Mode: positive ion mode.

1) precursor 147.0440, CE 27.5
119.0494 1000 "C8H7O+ (CO lost)"
91.0548 755 "C7H7+ (C2O2 lost)"
147.0441 585 "C9H7O2+ precursor"
65.0394 68 "C5H5+ (C4H2O2 lost)"
120.0527 52
92.0582 48
Assignment: Ion formula C9H7O2+; adduct and structure open.

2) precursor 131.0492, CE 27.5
103.0546 1000 "C8H7+ (CO lost)"
131.0493 170 "C9H7O+ precursor"
104.0579 42
95.0497 41
91.0549 37
53.0394 21
Assignment: Ion formula C9H7O+; adduct and structure open.

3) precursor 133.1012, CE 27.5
105.0702 1000 "C8H9+ (C2H4 lost)"
133.1012 500 "C10H13+ precursor"
93.0704 93 "C7H9+ (C3H4 lost)"
91.0548 64 "C7H7+ (C3H6 lost)"
106.0736 49
79.0550 37
103.0545 23
117.0703 23
131.0856 22
Assignment: Ion formula C10H13+; adduct and structure open.

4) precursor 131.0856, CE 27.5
103.0547 1000 "C8H7+ (C2H4 lost)"
91.0548 377 "C7H7+ (C3H4 lost)"
131.0856 354 "C10H11+ precursor"
116.0624 121 "C9H8+•"
129.0701 62
104.0580 59
95.0497 51
115.0546 30
113.0794 25
Assignment: Ion formula C10H11+; adduct and structure open.

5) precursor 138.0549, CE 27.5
138.0549 1000 "C7H8NO2+ precursor"
94.0656 133 "C6H8N+ (CO2 lost)"
110.0604 101 "C6H8NO+ (CO lost)"
96.0449 22 "C5H6NO+ (C2H2O lost)"
92.0500 18 "C6H6N+ (CH2O2 lost)"
67.0551 9 "C5H7+ (C2HNO2 lost)"
95.0496 9 "C6H7O+ (HNCO lost)"
65.0394 8 "C5H5+ (C2H3NO2 lost)"
69.9708 8
56.9656 6
83.0496 6 "C5H7O+ (C2HNO lost)"
93.0578 5
111.0445 5
133.0343 5
Assignment: Ion formula C7H8NO2+; adduct and structure open. Class: Pyridines and derivatives.

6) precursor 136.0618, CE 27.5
136.0618 1000 "C5H6N5+ precursor"
119.0355 53 "C5H3N4+ (NH3 lost)"
91.0548 44
94.0405 23 "C4H4N3+ (CH2N2 lost)"
119.0489 18
131.0188 7
99.0207 5
Assignment: Ion formula C5H6N5+; adduct and structure open. Class: Imidazopyrimidines.

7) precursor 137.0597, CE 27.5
91.0548 1000 "C7H7+ (CH2O2 lost)"
137.0597 939 "C8H9O2+ precursor"
119.0494 402 "C8H7O+ (H2O lost)"
81.0706 366 "C6H9+ (C2O2 lost)"
95.0861 356
122.0365 210 "C7H6O2+•"
94.0419 121 "C6H6O+•"
67.0550 82 "C5H7+ (C3H2O2 lost)"
65.0393 60 "C5H5+ (C3H4O2 lost)"
109.0652 57 "C7H9O+ (CO lost)"
79.0550 50 "C6H7+ (C2H2O2 lost)"
92.0581 43
93.0705 38
110.0719 36
97.0640 29
57.0707 28
109.1015 26
69.0706 23
95.0498 23
81.0454 21
Assignment: Ion formula C8H9O2+; adduct and structure open.
Candidates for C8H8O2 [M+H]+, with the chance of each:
3-ethylcyclohexa-3,5-diene-1,2-dione, CCC1=CC=CC(=O)C1=O (10%)
4-ethylcyclohexa-3,5-diene-1,2-dione, CCC1=CC(=O)C(=O)C=C1 (6%)
CC(O)=C1C=CC=CC1=O (4%)
2-hydroxy-3-methylcyclohepta-2,4,6-trien-1-one, Cc1ccccc(=O)c1O (4%)
other (76%)

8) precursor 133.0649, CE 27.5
133.0649 1000 "C9H9O+ precursor"
105.0703 851 "C8H9+ (CO lost)"
79.0549 99 "C6H7+ (C3H2O lost)"
103.0547 82 "C8H7+ (CH2O lost)"
115.0545 47 "C9H7+ (H2O lost)"
55.0187 29
95.0498 24
106.0736 23
91.0549 22
131.0493 18
Assignment: Ion C9H9O+, likely [M+H]+ of C9H8O; structure open.
Candidates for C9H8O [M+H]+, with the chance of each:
6-methyl-1-benzofuran, Cc1ccc2ccoc2c1 (4%)
4-Methylbenzofuran, Cc1cccc2occc12 (3%)
5-methyl-1-benzofuran, Cc1ccc2occc2c1 (3%)
other (90%)

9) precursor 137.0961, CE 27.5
137.0961 1000 "C9H13O+ precursor"
122.0729 642 "C8H10O+•"
122.0365 469
81.0706 379 "C6H9+ (C3H4O lost)"
95.0861 351 "C7H11+ (C2H2O lost)"
109.1015 304 "C8H13+ (CO lost)"
94.0419 258 "C6H6O+•"
67.0550 235 "C5H7+ (C4H6O lost)"
91.0548 141 "C7H7+ (C2H6O lost)"
107.0495 129 "C7H7O+ (C2H6 lost)"
119.0859 116 "C9H11+ (H2O lost)"
79.0550 78 "C6H7+ (C3H6O lost)"
121.0649 52 "C8H9O+ (CH4 lost)"
93.0705 40 "C7H9+ (C2H4O lost)"
66.0473 33
95.0501 33 "C6H7O+ (C3H6 lost)"
57.0708 28 "C4H9+ (C5H4O lost)"
55.0550 27 "C4H7+ (C5H6O lost)"
135.0807 26
69.0706 25
53.0393 24
65.0392 22
119.0493 18
117.0701 16
69.0343 13
97.0641 13
107.0860 13
123.0761 13
Assignment: Ion C9H13O+, likely [M+H]+ of C9H12O; structure open.
Candidates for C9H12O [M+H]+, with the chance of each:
Mesitol, Cc1cc(C)c(O)c(C)c1 (40%)
2,4,4-trimethylcyclohexa-2,5-dien-1-one, CC1=CC(C)(C)C=CC1=O (20%)
2,3,6-Trimethylphenol, Cc1ccc(C)c(O)c1C (6%)
3,4,5-trimethylphenol, Cc1cc(O)cc(C)c1C (5%)
2,3,5-trimethylphenol, Cc1cc(C)c(C)c(O)c1 (4%)
other (25%)

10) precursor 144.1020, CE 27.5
98.0969 1000 "C6H12N+ (CH2O2 lost)"
144.1019 381 "C7H14NO2+ precursor"
70.0659 38
99.1002 30
Assignment: Ion formula C7H14NO2+; adduct and structure open.

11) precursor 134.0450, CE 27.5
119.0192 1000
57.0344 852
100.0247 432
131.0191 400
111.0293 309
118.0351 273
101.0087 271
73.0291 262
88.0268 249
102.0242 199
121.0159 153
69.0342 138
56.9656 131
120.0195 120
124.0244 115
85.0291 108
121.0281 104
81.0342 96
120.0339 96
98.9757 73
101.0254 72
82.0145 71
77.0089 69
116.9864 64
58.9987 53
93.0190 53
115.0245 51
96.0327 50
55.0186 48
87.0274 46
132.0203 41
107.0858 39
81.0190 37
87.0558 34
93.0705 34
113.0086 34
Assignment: Unassigned.

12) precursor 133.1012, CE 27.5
133.1013 1000 "C10H13+ precursor"
105.0703 589 "C8H9+ (C2H4 lost)"
91.0548 181 "C7H7+ (C3H6 lost)"
118.0780 67 "C9H10+•"
131.0855 54
79.0549 49 "C6H7+ (C4H6 lost)"
117.0701 48 "C9H9+ (CH4 lost)"
93.0703 45 "C7H9+ (C3H4 lost)"
115.0545 35
69.9490 28
55.0550 26 "C4H7+ (C6H6 lost)"
103.0546 25 "C8H7+ (C2H6 lost)"
106.0735 23
95.0497 14
Assignment: Ion formula C10H13+; adduct and structure open.

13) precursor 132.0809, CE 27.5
91.0549 1000 "C7H7+ (C2H3N lost)"
105.0704 697 "C8H9+ (HCN lost)"
132.0809 669 "C9H10N+ precursor"
109.0653 289
65.0395 107 "C5H5+ (C4H5N lost)"
117.0578 98
119.0605 96
92.0581 46
79.0548 44 "C6H7+ (C3H3N lost)"
93.0705 40 "C7H9+ (C2HN lost)"
67.0550 31
103.0549 24
115.0548 24
55.0551 20
118.0779 20
Assignment: Ion formula C9H10N+; adduct and structure open. Class: Benzene and substituted derivatives.

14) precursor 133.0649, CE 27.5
133.0649 1000 "C9H9O+ precursor"
105.0703 798 "C8H9+ (CO lost)"
79.0549 86 "C6H7+ (C3H2O lost)"
103.0546 73 "C8H7+ (CH2O lost)"
106.0735 43
55.0188 31
115.0546 31
95.0497 27
91.0547 18
131.0489 17
Assignment: Ion formula C9H9O+; adduct and structure open.

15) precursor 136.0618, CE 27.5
136.0618 1000 "C5H6N5+ precursor"
119.0355 44 "C5H3N4+ (NH3 lost)"
94.0404 19 "C4H4N3+ (CH2N2 lost)"
91.0548 10
Assignment: Ion formula C5H6N5+; adduct and structure open. Class: Imidazopyrimidines.

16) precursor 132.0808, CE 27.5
105.0702 1000 "C8H9+ (HCN lost)"
91.0548 593 "C7H7+ (C2H3N lost)"
132.0809 421 "C9H10N+ precursor"
109.0651 146
79.0549 95 "C6H7+ (C3H3N lost)"
65.0394 70 "C5H5+ (C4H5N lost)"
117.0576 69
119.0609 56
115.0548 38
103.0546 33
92.0581 30
93.0702 30
55.0187 28
57.0342 27
95.0497 22
118.0782 20
Assignment: Ion formula C9H10N+; adduct and structure open. Class: Benzene and substituted derivatives.

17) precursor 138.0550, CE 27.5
138.0551 1000 "C7H8NO2+ precursor"
111.0444 196 "C6H7O2+ (HCN lost)"
94.0657 136 "C6H8N+ (CO2 lost)"
110.0605 122 "C6H8NO+ (CO lost)"
65.0394 105 "C5H5+ (C2H3NO2 lost)"
56.9656 63
120.0446 60 "C7H6NO+ (H2O lost)"
95.0498 58 "C6H7O+ (HNCO lost)"
121.0526 54 "C7H7NO+•"
111.0557 51
67.0550 45 "C5H7+ (C2HNO2 lost)"
96.0893 43
83.0498 42 "C5H7O+ (C2HNO lost)"
121.0286 37 "C7H5O2+ (NH3 lost)"
82.0738 34
83.0610 34
121.0399 32
93.0340 31 "C6H5O+ (CH3NO lost)"
121.0646 31
81.0706 27
69.0455 23
96.0449 21 "C5H6NO+ (C2H2O lost)"
55.0550 19 "C4H7+ (C3HNO2 lost)"
92.0501 19 "C6H6N+ (CH2O2 lost)"
82.0658 18 "C5H8N+ (C2O2 lost)"
95.0860 18
97.0766 18
98.0480 18
120.0555 16
121.0762 16
55.0186 15 "C3H3O+ (C4H5NO lost)"
93.0704 15
53.0394 14 "C4H5+ (C3H3NO2 lost)"
98.9847 14
95.0610 13
56.0503 12 "C3H6N+ (C4H2O2 lost)"
Assignment: Ion formula C7H8NO2+; adduct and structure open.

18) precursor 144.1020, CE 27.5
98.0969 1000 "C6H12N+ (CH2O2 lost)"
144.1019 351 "C7H14NO2+ precursor"
70.0659 45 "C4H8N+ (C3H6O2 lost)"
99.0445 40 "C5H7O2+ (C2H7N lost)"
99.1002 37
85.0290 20
Assignment: Ion formula C7H14NO2+; adduct and structure open.

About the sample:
Study organism: Michelia maudiae
MS platform: Q Exactive
Project: Reference metabolome of Michelia maudiae, several tissues, redundant spectra removed
